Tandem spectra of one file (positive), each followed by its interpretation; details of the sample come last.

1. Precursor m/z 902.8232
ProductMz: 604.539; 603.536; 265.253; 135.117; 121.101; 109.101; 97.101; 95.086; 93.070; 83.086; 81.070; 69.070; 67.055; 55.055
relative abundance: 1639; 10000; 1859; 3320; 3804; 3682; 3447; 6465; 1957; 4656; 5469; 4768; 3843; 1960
annotation: -; C39H71O4+; C18H33O+; C10H15+; -; C8H13+; C7H13+; C7H11+; C7H9+; C6H11+; C6H9+; C5H9+; C5H7+; C4H7+
Interpretation: Likely formula C57H104O6 ([M+NH4]+, ion C57H108NO6+). RT = 7.4 min

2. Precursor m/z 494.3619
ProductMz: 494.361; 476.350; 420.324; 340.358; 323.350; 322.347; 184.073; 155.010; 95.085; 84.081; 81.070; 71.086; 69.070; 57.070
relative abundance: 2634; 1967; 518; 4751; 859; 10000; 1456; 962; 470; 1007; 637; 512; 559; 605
annotation: C25H53NO6P+ (precursor); C25H51NO5P+; C22H47NO4P+; C22H46NO+; -; C22H44N+; -; C3H8O5P+; -; -; -; -; -; -
Interpretation: Tentative: LPE O-20:1 (C25H52NO6P, [M+H]+). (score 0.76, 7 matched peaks). RT = 7.7 min

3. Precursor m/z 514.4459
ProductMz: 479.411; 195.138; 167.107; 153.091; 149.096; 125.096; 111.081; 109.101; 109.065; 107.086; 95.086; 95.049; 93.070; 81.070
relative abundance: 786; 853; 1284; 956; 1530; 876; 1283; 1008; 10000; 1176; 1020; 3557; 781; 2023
annotation: C30H55O4+; C12H19O2+; C10H15O2+; C9H13O2+; C10H13O+; -; C7H11O+; C8H13+; C7H9O+; C8H11+; C7H11+; C6H7O+; C7H9+; C6H9+
Interpretation: C30H60NO5+ fits the precursor and fragments; [M+NH4]+ of C30H56O5. Structure not assigned. RT = 6.5 min

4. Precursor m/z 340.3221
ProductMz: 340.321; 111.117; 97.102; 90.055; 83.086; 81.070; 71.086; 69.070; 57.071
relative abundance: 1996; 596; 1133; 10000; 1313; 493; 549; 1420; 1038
annotation: C21H42NO2+ (precursor); C8H15+; C7H13+; C3H8NO2+; C6H11+; C6H9+; C5H11+; C5H9+; C4H9+
Interpretation: Likely formula C21H41NO2 ([M+H]+, ion C21H42NO2+). RT = 7.3 min.
Candidates for C21H41NO2 [M+H]+, with the chance of each: [(Z)-octadec-9-enyl] (2S)-2-aminopropanoate, CCCCCCCCC=CCCCCCCCCOC(=O)C(C)N (0.09); [(Z)-octadec-9-enyl] 2-(methylamino)acetate, CCCCCCCCC=CCCCCCCCCOC(=O)CNC (0.05); none of these (0.86)

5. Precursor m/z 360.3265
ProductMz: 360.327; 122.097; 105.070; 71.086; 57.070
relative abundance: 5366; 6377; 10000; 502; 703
annotation: C24H42NO+ (precursor); C8H12N+; C8H9+; C5H11+; C4H9+
Interpretation: Likely formula C24H41NO ([M+H]+, ion C24H42NO+). RT = 5.9 min.
Candidates for C24H41NO [M+H]+, with the chance of each: C16 0 N-Acyl 2-phenylethylamine, CCCCCCCCCCCCCCCC(=O)NCCc1ccccc1 (0.30); none of these (0.70)

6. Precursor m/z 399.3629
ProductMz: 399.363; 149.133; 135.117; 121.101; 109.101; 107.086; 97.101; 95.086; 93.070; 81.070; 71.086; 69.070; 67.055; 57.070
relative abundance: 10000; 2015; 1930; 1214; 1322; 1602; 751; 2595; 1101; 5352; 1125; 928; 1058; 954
annotation: C28H47O+ (precursor); C11H17+; C10H15+; -; C8H13+; C8H11+; C7H13+; C7H11+; C7H9+; C6H9+; C5H11+; C5H9+; C5H7+; C4H9+
Interpretation: Ion formula C28H47O+; adduct and structure open. RT = 6.4 min

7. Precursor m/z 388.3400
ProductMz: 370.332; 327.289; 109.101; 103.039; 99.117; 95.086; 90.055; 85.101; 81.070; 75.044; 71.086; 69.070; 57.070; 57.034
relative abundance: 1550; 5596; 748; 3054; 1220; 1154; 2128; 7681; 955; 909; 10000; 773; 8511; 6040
annotation: C22H44NO3+; C20H39O3+; C8H13+; C4H7O3+; C7H15+; C7H11+; C3H8NO2+; C6H13+; C6H9+; C3H7O2+; C5H11+; C5H9+; C4H9+; C3H5O+
Interpretation: Likely formula C22H45NO4 ([M+H]+, ion C22H46NO4+). RT = 5.9 min

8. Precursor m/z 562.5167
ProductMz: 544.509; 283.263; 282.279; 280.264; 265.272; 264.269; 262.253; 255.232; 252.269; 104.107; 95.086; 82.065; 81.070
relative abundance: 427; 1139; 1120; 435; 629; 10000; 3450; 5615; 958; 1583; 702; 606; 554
annotation: C36H66NO2+; C18H35O2+; C18H36NO+; C18H34NO+; -; C18H34N+; C18H32N+; C16H31O2+; C17H34N+; -; C7H11+; C5H8N+; C6H9+
Interpretation: Level 3: Cer 36:3;O2 | C36H67NO3 | [M+H]+. Only the total of carbons and double bonds is known. RT = 7.1 min

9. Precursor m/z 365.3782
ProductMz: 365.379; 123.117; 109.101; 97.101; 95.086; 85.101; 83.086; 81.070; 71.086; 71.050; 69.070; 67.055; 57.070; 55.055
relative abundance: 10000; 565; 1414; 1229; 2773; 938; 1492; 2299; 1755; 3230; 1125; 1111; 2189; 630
annotation: C25H49O+ (precursor); C9H15+; C8H13+; C7H13+; C7H11+; C6H13+; C6H11+; C6H9+; C5H11+; C4H7O+; C5H9+; C5H7+; C4H9+; C4H7+
Interpretation: Ion formula probably C25H49O+. RT = 6.9 min

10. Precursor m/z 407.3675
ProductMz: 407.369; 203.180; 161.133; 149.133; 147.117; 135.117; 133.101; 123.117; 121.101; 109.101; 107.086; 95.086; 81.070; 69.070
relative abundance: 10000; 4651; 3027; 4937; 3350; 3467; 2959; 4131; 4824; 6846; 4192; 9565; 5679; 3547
annotation: C30H47+ (precursor); C15H23+; C12H17+; C11H17+; C11H15+; C10H15+; -; C9H15+; -; C8H13+; C8H11+; C7H11+; C6H9+; C5H9+
Interpretation: Ion formula C30H47+; adduct and structure open. RT = 6.2 min

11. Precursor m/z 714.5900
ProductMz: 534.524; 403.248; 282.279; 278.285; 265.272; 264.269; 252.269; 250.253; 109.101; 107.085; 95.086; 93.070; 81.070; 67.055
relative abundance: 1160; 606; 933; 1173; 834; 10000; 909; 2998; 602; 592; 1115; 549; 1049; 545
annotation: C35H68NO2+; -; C18H36NO+; C19H36N+; -; C18H34N+; C17H34N+; C17H32N+; C8H13+; C8H11+; C7H11+; C7H9+; C6H9+; C5H7+
Interpretation: Level 3: HexCer 18:1;O2/17:0 | C41H79NO8 | [M+H]+. RT = 7.0 min

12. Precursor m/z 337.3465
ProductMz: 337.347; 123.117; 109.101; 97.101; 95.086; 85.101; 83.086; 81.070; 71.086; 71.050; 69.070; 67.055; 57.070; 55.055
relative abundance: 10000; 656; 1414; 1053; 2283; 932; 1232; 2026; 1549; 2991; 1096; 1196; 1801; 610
annotation: C23H45O+ (precursor); C9H15+; C8H13+; C7H13+; C7H11+; C6H13+; C6H11+; C6H9+; C5H11+; C4H7O+; C5H9+; C5H7+; C4H9+; C4H7+
Interpretation: Ion formula C23H45O+; adduct and structure open. RT = 6.4 min.
Candidates for C23H46O2 [M+H-H2O]+, with the chance of each: 6-Hydroxy-4-tricosanone, CCCCCCCCCCCCCCCCCC(O)CC(=O)CCC (0.11); CCCCCCCCCCCCCCCCCCCC(=O)CCCO (in silico) (0.04); none of these (0.85)

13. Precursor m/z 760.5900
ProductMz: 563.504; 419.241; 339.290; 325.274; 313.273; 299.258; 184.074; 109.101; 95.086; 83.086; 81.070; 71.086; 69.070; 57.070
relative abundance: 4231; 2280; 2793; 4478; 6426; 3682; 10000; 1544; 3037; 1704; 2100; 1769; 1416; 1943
annotation: C36H67O4+; -; C21H39O3+; C20H37O3+; C19H37O3+; C18H35O3+; -; C8H13+; C7H11+; C6H11+; C6H9+; C5H11+; C5H9+; C4H9+
Interpretation: Fragments are those of a monogalactosyldiacylglycerol. Mass fits MGDG 33:1, C42H78O10, as [M+NH4]+. RT = 7.5 min

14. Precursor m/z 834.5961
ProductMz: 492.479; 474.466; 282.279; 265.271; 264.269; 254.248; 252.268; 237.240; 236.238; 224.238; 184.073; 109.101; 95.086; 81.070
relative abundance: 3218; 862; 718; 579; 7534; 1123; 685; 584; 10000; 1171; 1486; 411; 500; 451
annotation: C32H62NO2+; C32H60NO+; C18H36NO+; -; C18H34N+; C16H32NO+; C17H34N+; -; C16H30N+; C15H30N+; C9H12O4+•; C8H13+; C7H11+; C6H9+
Interpretation: Likely formula C44H83NO13 ([M+H]+, ion C44H84NO13+). Class: Sphingolipids. RT = 6.2 min

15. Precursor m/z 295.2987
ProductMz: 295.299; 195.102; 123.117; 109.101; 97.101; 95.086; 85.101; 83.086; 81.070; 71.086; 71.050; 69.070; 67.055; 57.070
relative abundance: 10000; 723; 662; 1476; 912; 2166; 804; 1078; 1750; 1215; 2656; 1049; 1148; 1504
annotation: C20H39O+ (precursor); -; C9H15+; C8H13+; C7H13+; C7H11+; C6H13+; C6H11+; C6H9+; C5H11+; C4H7O+; C5H9+; C5H7+; C4H9+
Interpretation: Ion formula probably C20H39O+. RT = 6.0 min

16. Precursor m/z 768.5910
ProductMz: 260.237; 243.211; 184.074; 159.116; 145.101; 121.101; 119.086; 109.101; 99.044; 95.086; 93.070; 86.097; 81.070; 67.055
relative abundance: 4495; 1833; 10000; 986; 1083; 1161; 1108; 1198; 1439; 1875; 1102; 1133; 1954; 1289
annotation: C18H30N+; C18H27+; C5H15NO4P+; C12H15+; C11H13+; -; C9H11+; C8H13+; C5H7O2+; C7H11+; C7H9+; C5H12N+; C6H9+; C5H7+
Interpretation: ether phosphatidylcholine; PC O-36:4; C44H82NO7P; [M+H]+. RT = 6.4 min

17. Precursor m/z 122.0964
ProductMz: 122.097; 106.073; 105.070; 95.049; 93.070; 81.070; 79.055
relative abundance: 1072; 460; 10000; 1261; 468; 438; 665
annotation: C8H12N+ (precursor); -; C8H9+; -; C7H9+; C6H9+; C6H7+
Interpretation: Ion formula C8H12N+; adduct and structure open. RT = 8.5 min

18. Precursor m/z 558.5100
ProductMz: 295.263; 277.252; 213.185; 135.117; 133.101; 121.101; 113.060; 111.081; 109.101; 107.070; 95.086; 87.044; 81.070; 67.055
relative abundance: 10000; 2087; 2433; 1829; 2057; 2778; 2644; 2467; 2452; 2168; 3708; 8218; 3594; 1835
annotation: C19H35O2+; C19H33O+; C13H25O2+; C10H15+; -; -; C6H9O2+; C7H11O+; C8H13+; C4H11O3+; C7H11+; C4H7O2+; C6H9+; C5H7+
Interpretation: Ion formula probably C33H68NO5+. RT = 6.8 min

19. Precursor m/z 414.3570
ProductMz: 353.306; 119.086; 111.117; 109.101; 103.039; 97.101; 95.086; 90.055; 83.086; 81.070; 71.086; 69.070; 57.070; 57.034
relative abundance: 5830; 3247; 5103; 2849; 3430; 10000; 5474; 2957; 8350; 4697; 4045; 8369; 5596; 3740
annotation: C22H41O3+; C9H11+; C8H15+; C8H13+; C4H7O3+; C7H13+; C7H11+; C3H8NO2+; C6H11+; C6H9+; C5H11+; C5H9+; C4H9+; C3H5O+
Interpretation: Ion formula C24H48NO4+; adduct and structure open. RT = 6.9 min

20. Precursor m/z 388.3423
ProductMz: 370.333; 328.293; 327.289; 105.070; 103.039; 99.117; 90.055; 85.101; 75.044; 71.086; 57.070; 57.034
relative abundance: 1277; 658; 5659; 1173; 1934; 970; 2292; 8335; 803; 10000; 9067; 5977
annotation: C22H44NO3+; -; C20H39O3+; C8H9+; C4H7O3+; C7H15+; C3H8NO2+; C6H13+; C3H7O2+; C5H11+; C4H9+; C3H5O+
Interpretation: Likely formula C22H45NO4 ([M+H]+, ion C22H46NO4+). RT = 6.4 min

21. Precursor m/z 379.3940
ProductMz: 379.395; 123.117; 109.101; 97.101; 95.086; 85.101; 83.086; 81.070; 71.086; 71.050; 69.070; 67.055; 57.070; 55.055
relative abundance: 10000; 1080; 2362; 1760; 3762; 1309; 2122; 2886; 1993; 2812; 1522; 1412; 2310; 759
annotation: C26H51O+ (precursor); C9H15+; C8H13+; C7H13+; C7H11+; C6H13+; C6H11+; C6H9+; C5H11+; C4H7O+; C5H9+; C5H7+; C4H9+; C4H7+
Interpretation: Ion formula C26H51O+; adduct and structure open. RT = 7.1 min.
Candidates for C26H50O [M+H]+, with the chance of each: hexacos-3-en-2-one, CCCCCCCCCCCCCCCCCCCCCCC=CC(C)=O (0.42); none of these (0.58)

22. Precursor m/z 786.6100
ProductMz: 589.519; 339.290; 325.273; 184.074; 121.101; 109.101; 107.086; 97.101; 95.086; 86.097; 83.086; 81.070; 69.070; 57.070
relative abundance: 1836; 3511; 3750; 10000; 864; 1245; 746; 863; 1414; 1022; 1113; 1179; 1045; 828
annotation: C38H69O4+; C21H39O3+; C20H37O3+; C9H12O4+•; -; C8H13+; C8H11+; C7H13+; C7H11+; C5H12N+; C6H11+; C6H9+; C5H9+; C4H9+
Interpretation: Level 4: C44H84NO10+. RT = 7.6 min

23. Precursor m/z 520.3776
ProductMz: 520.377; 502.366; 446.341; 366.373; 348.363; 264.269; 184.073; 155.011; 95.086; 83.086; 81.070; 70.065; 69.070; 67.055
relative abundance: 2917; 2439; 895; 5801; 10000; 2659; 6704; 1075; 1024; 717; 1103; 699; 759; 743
annotation: C27H55NO6P+ (precursor); C27H53NO5P+; C24H49NO4P+; C24H48NO+; C24H46N+; C18H34N+; C5H15NO4P+; C3H8O5P+; C7H11+; C6H11+; C6H9+; C4H8N+; C5H9+; C5H7+
Interpretation: Ion formula C27H55NO6P+; adduct and structure open. RT = 7.7 min

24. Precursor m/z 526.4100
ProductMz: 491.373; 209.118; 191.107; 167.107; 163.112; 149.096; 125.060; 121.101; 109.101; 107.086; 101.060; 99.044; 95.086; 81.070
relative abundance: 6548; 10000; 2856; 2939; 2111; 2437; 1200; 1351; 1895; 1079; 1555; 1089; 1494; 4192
annotation: C30H51O5+; C12H17O3+; C12H15O2+; C10H15O2+; C11H15O+; C10H13O+; C7H9O2+; -; C8H13+; C8H11+; C5H9O2+; C5H7O2+; C7H11+; C6H9+
Interpretation: Ion formula probably C30H56NO6+. RT = 5.9 min

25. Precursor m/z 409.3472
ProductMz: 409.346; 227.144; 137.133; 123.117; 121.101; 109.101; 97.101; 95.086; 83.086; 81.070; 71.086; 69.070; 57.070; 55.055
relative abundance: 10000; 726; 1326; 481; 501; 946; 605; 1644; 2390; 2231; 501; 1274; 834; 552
annotation: C29H45O+ (precursor); C16H19O+; C10H17+; C9H15+; -; C8H13+; C7H13+; C7H11+; C6H11+; C6H9+; C5H11+; C5H9+; C4H9+; C4H7+
Interpretation: Ion formula C29H45O+; adduct and structure open. RT = 7.1 min

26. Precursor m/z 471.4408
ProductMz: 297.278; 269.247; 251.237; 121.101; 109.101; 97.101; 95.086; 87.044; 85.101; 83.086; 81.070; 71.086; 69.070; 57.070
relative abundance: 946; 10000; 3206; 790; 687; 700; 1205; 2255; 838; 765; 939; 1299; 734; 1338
annotation: C19H37O2+; C17H33O2+; C17H31O+; -; C8H13+; C7H13+; C7H11+; C4H7O2+; C6H13+; C6H11+; C6H9+; C5H11+; C5H9+; C4H9+
Interpretation: Formula C29H58O4 ([M+H]+), rings plus double bonds: 1. No structure assigned. RT = 6.8 min

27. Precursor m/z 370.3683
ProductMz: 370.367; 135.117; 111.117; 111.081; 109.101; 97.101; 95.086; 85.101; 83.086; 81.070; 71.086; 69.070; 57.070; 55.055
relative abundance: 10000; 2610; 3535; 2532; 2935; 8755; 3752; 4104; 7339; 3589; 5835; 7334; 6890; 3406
annotation: C23H48NO2+ (precursor); C10H15+; C8H15+; C7H11O+; C8H13+; C7H13+; C7H11+; C6H13+; C6H11+; C6H9+; C5H11+; C5H9+; C4H9+; C4H7+
Interpretation: Ion formula C23H48NO2+; adduct and structure open. RT = 6.4 min

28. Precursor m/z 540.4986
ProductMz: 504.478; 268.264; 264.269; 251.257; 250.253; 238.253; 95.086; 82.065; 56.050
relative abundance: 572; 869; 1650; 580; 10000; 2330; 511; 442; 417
annotation: C33H62NO2+; C17H34NO+; C18H34N+; -; C17H32N+; C16H32N+; C7H11+; C5H8N+; C3H6N+
Interpretation: Ion formula C33H66NO4+; adduct and structure open. RT = 7.0 min

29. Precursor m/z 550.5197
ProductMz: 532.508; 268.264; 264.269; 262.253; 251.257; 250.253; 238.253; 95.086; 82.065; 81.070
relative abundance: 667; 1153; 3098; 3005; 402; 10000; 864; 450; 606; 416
annotation: C35H66NO2+; C17H34NO+; C18H34N+; C18H32N+; -; C17H32N+; C16H32N+; C7H11+; C5H8N+; C6H9+
Interpretation: Lipid: Cer 35:2;O2 (C35H67NO3, [M+H]+). RT = 7.4 min

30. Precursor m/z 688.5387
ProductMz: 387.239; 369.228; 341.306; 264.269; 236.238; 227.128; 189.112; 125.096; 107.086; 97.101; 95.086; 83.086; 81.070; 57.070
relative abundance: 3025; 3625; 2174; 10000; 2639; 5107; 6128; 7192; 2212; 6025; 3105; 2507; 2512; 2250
annotation: C20H35O7+; C20H33O6+; C21H41O3+; C18H34N+; C16H30N+; C12H19O4+; C9H17O4+; -; C8H11+; C7H13+; C7H11+; C6H11+; C6H9+; C4H9+
Interpretation: Ion formula C38H74NO9+; adduct and structure open. RT = 6.2 min

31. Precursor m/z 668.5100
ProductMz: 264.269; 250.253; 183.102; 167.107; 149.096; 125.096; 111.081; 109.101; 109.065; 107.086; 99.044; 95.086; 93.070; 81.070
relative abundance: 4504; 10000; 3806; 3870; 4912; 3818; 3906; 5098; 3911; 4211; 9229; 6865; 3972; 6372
annotation: C18H34N+; C17H32N+; C10H15O3+; C10H15O2+; C10H13O+; -; C7H11O+; C8H13+; C7H9O+; C8H11+; C5H7O2+; C7H11+; C7H9+; C6H9+
Interpretation: hexosylceramide; HexCer 32:3;O2; C38H69NO8; [M+H]+. RT = 6.5 min

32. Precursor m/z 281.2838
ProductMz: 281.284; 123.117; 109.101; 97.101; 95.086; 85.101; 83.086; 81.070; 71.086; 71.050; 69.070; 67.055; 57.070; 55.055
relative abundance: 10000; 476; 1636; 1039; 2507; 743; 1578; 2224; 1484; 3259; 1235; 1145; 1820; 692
annotation: C19H37O+ (precursor); C9H15+; C8H13+; C7H13+; C7H11+; C6H13+; C6H11+; C6H9+; C5H11+; C4H7O+; C5H9+; C5H7+; C4H9+; C4H7+
Interpretation: Ion formula C19H37O+; adduct and structure open. RT = 5.8 min

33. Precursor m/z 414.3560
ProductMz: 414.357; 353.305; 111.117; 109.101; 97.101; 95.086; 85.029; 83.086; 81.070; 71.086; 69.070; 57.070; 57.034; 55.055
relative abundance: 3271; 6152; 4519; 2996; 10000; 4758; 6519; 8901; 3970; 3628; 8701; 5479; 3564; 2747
annotation: C24H48NO4+ (precursor); C22H41O3+; C8H15+; C8H13+; C7H13+; C7H11+; C4H5O2+; C6H11+; C6H9+; C5H11+; C5H9+; C4H9+; C3H5O+; C4H7+
Interpretation: Ion formula C24H48NO4+; adduct and structure open. RT = 6.4 min

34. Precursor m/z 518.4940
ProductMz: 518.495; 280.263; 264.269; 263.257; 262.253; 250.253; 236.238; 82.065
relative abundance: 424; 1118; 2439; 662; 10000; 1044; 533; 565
annotation: C34H64NO2+ (precursor); C18H34NO+; C18H34N+; -; C18H32N+; C17H32N+; C16H30N+; C5H8N+
Interpretation: Ion formula C34H64NO2+; adduct and structure open. RT = 7.0 min

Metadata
Organism or sample type: Homo sapiens
Acquired on: Q Exactive
Sample: material: vagina; method: C18 positive ESI, Q Exactive; clinical group: healthy; extract: ethanol-water (9:1)
Dataset: Amerindians UrbanizationGradient
